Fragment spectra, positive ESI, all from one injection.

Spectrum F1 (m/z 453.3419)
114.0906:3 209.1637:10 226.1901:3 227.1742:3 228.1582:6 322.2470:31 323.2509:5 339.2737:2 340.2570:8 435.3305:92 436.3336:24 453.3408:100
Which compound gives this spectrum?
Fragments: 435.3305 C24H43N4O3+, 322.2470 C18H32N3O2+. The ion is C24H45N4O4+. Confidence 0.98. tR 3.9 min.

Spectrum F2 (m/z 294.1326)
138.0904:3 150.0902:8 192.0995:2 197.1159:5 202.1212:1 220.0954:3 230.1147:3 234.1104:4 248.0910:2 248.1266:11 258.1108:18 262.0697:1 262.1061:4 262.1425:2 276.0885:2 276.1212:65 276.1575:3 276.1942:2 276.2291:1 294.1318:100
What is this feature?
Assigned ions: 276.1212 C15H18NO4+, 258.1108 C15H16NO3+. Ion C15H20NO5+, likely [M+H]+ of C15H19NO5; structure open. Confidence 0.89. tR 4.3 min.

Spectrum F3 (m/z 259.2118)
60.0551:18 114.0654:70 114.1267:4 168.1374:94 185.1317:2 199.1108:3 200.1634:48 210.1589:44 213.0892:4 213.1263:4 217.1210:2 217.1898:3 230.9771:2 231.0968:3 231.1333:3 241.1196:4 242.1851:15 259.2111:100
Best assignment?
Ion C12H27N4O2+, likely [M+H]+ of C12H26N4O2; structure open. Class: Carboxylic acids and derivatives. Confidence 0.80. tR 4.4 min.

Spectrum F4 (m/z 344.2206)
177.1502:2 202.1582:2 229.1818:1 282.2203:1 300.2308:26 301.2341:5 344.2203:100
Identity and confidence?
Assigned ions: 300.2308 C20H30NO+, 202.1582 C14H20N+. The ion is C21H30NO3+. Confidence 1.00. tR 4.5 min.
Ranked candidates for C21H29NO3 [M+H]+: 0.30 CCc1cc(CCC2(C3CCCC3)CC(=O)CC(=O)O2)cc(CC)n1 | 0.70 something else

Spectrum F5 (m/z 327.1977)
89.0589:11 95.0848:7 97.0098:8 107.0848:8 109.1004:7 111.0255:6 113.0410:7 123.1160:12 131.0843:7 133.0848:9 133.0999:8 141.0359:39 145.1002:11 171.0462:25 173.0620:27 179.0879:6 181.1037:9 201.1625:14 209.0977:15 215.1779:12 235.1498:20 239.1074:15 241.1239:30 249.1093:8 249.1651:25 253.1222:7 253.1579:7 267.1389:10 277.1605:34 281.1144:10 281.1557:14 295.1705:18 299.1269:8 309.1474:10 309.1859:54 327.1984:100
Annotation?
The ion is C18H31O3S+. Confidence 0.97. tR 4.5 min.

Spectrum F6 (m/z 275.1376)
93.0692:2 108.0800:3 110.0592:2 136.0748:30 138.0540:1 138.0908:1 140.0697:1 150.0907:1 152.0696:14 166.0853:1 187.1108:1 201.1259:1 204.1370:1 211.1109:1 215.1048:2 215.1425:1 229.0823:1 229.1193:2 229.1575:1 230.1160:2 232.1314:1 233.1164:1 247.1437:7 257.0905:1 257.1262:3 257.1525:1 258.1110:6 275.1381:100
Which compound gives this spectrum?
Fragment formulas: 258.1110 C15H16NO3+, 152.0696 C8H10NO2+, 136.0748 C8H10NO+. Ion C15H19N2O3+, likely [M+H]+ of C15H18N2O3; structure open. Confidence 0.96. tR 4.7 min.

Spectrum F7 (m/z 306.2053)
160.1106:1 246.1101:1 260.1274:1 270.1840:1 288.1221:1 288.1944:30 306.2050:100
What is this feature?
Ion C18H28NO3+, likely [M+H]+ of C18H27NO3; structure open. Confidence 0.89. tR 4.8 min.
Ranked candidates for C18H27NO3 [M+H]+: 0.10 Preubetain E, CN1C(CCCCCC(=O)O)CC(O)C1Cc1ccccc1 | 0.03 CCCCCC(O)C=CCNC(Cc1ccccc1)C(=O)O | 0.03 CC(CCC(=O)O)C1CCC2C3CCC(=O)NC3=CCC12C | 0.84 something else

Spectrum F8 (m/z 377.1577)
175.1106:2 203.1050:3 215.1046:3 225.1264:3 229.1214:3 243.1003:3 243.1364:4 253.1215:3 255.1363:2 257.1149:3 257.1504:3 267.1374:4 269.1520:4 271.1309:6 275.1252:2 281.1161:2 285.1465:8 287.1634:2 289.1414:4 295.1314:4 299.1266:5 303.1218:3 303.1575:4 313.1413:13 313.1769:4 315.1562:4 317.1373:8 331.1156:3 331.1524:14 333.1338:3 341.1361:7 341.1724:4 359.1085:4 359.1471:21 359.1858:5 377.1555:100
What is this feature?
Peaks explained: 359.1471 C20H23O6+, 341.1361 C20H21O5+, 331.1524 C19H23O5+, 317.1373 C18H21O5+, 313.1413 C19H21O4+, 285.1465 C18H21O3+. The ion is C20H25O7+. Confidence 0.99. tR 4.9 min.

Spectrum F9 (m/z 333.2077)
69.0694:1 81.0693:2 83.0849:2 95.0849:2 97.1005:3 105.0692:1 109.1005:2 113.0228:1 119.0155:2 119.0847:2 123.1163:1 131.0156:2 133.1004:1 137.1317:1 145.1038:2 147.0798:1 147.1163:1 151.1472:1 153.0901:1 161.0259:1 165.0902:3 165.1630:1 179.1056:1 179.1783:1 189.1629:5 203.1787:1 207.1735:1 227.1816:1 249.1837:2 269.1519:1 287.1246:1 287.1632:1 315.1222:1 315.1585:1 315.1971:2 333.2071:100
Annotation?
Formula C17H32O4S ([M+H]+), rings plus double bonds: 2. No structure assigned. tR 5.0 min.

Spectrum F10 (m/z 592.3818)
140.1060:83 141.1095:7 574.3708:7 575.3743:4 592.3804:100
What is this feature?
The ion is C33H54NO8+. Confidence 0.91. tR 5.1 min.

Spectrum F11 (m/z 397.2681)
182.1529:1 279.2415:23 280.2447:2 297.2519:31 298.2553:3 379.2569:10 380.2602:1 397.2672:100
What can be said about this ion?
Peaks explained: 297.2519 C17H33N2O2+, 279.2415 C17H31N2O+. Ion formula probably C21H37N2O5+. Confidence 0.57. tR 5.2 min.

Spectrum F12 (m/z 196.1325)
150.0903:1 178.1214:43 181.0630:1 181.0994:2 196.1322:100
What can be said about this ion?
The ion is C11H18NO2+. Confidence 1.00. tR 5.3 min.

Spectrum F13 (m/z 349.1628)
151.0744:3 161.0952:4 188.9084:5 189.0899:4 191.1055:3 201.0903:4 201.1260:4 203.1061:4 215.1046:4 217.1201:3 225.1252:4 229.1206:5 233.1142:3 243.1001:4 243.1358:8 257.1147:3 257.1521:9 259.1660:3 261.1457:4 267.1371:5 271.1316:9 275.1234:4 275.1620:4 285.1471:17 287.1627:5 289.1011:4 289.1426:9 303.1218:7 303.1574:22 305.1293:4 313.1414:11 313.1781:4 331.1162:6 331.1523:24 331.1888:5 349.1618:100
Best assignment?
Ion C19H25O6+, likely [M+H]+ of C19H24O6; structure open. Confidence 0.95. tR 5.4 min.

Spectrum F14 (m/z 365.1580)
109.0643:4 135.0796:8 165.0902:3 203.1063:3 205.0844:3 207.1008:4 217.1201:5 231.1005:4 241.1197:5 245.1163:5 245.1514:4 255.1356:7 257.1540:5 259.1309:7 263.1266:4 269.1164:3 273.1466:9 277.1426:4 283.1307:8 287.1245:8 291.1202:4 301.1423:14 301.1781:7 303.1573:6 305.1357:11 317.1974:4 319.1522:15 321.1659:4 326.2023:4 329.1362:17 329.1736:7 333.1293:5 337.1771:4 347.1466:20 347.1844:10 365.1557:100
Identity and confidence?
Main product ions: 347.1466 C19H23O6+, 329.1362 C19H21O5+, 319.1522 C18H23O5+, 301.1423 C18H21O4+. Ion C19H25O7+, likely [M+H]+ of C19H24O7; structure open. Confidence 0.93. tR 5.4 min.

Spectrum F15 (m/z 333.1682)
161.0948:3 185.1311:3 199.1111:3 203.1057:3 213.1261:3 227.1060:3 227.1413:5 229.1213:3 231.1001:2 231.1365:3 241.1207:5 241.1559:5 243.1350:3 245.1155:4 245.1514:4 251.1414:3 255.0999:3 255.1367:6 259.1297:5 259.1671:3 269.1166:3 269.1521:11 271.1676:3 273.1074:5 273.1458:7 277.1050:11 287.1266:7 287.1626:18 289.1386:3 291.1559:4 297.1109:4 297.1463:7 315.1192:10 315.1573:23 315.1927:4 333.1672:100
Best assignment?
The ion is C19H25O5+. Confidence 1.00. tR 5.6 min.

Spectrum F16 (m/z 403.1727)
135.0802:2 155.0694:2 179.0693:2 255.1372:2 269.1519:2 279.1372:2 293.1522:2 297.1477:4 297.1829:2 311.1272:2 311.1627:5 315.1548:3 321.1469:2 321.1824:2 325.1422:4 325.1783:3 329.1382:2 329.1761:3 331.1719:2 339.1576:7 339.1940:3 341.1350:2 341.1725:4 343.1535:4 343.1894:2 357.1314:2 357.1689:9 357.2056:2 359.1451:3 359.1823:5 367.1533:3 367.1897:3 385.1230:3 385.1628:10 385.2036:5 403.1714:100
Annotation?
Fragments: 385.1628 C22H25O6+, 359.1823 C21H27O5+, 339.1576 C21H23O4+. The ion is C22H27O7+. Confidence 0.97. tR 5.6 min.

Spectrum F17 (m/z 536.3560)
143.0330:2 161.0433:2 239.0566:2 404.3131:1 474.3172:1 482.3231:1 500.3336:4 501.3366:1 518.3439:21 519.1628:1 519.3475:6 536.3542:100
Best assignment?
Fragment formulas: 518.3439 C30H48NO6+, 500.3336 C30H46NO5+, 482.3231 C30H44NO4+, 474.3172 C28H44NO5+, 161.0433 C6H9O5+, 143.0330 C6H7O4+. Ion formula probably C30H50NO7+. Confidence 0.66. tR 5.6 min.
Ranked candidates for C30H49NO7 [M+H]+: 0.10 CNCCC(C)C(C)C(O)C1OC2CC3(O)C4=CC(=O)C5CC(O)C(O)CC5(C)C4CCC3(C)C2C1(C)O | 0.90 something else

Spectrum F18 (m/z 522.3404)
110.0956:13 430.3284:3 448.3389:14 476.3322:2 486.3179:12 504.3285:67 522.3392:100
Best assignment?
Fragments: 504.3285 C29H46NO6+, 486.3179 C29H44NO5+, 448.3389 C27H46NO4+, 110.0956 C7H12N+. Ion C29H48NO7+, likely [M+H]+ of C29H47NO7; structure open. Confidence 0.85. tR 5.7 min.

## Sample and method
Source given for the study: environmental samples
Acquired on: LTQ Orbitrap Elite
Material: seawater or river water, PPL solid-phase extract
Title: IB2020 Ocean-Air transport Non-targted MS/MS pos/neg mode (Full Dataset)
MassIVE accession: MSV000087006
